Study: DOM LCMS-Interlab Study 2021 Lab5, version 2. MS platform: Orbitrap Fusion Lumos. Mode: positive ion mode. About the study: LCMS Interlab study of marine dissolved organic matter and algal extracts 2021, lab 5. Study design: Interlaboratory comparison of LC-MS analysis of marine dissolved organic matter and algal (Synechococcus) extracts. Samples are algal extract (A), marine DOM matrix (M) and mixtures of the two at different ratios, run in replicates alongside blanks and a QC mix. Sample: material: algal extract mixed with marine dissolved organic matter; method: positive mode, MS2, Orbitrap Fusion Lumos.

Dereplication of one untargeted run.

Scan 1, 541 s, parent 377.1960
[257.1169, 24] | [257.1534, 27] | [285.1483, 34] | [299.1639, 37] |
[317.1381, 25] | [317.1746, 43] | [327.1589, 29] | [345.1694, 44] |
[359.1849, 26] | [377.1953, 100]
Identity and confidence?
Composition C21H29O6+; not identified further.
Annotated peaks: 377.1953 = C21H29O6+ precursor; 359.1849 = C21H27O5+; 345.1694 = C20H25O5+; 327.1589 = C20H23O4+; 317.1746 = C19H25O4+; 317.1381 = C18H21O5+; 299.1639 = C19H23O3+; 285.1483 = C18H21O3+; 257.1534 = C17H21O2+; 257.1169 = C16H17O3+

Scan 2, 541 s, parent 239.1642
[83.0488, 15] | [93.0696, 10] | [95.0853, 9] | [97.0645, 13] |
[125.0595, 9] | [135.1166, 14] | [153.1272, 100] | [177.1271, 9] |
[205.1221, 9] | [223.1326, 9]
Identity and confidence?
Composition C14H23O3+; not identified further.
Annotated peaks: 223.1326 = C13H19O3+; 205.1221 = C13H17O2+; 177.1271 = C12H17O+; 153.1272 = C10H17O+; 135.1166 = C10H15+; 125.0595 = C7H9O2+; 97.0645 = C6H9O+; 95.0853 = C7H11+; 93.0696 = C7H9+; 83.0488 = C5H7O+

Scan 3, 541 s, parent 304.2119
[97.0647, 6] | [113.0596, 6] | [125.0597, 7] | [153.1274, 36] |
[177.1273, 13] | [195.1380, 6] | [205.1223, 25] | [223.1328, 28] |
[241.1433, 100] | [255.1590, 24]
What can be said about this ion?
Composition C15H30NO5+; not identified further.
Annotated peaks: 255.1590 = C14H23O4+; 241.1433 = C13H21O4+; 223.1328 = C13H19O3+; 205.1223 = C13H17O2+; 195.1380 = C12H19O2+; 177.1273 = C12H17O+; 153.1274 = C10H17O+; 125.0597 = C7H9O2+; 113.0596 = C6H9O2+; 97.0647 = C6H9O+

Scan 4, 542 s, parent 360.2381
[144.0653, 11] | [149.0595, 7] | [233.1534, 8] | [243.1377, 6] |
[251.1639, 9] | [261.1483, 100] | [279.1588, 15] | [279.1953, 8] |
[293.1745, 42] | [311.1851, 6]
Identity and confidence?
C18H34NO6+; most likely C18H30O6 as [M+NH4]+. No structure assigned.
Annotated peaks: 311.1851 = C17H27O5+; 293.1745 = C17H25O4+; 279.1953 = C17H27O3+; 279.1588 = C16H23O4+; 261.1483 = C16H21O3+; 251.1639 = C15H23O3+; 243.1377 = C16H19O2+; 233.1534 = C15H21O2+; 149.0595 = C9H9O2+

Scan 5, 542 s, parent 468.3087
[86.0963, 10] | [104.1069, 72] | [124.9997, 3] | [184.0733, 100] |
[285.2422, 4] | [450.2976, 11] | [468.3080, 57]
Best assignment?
[M+H]+ of LPC 14:0, C22H46NO7P (rule-based lipid annotation).
Annotated peaks: 468.3080 = C22H47NO7P+ precursor; 450.2976 = C22H45NO6P+; 285.2422 = C17H33O3+; 184.0733 = C5H15NO4P+; 104.1069 = C5H14NO+; 86.0963 = C5H12N+
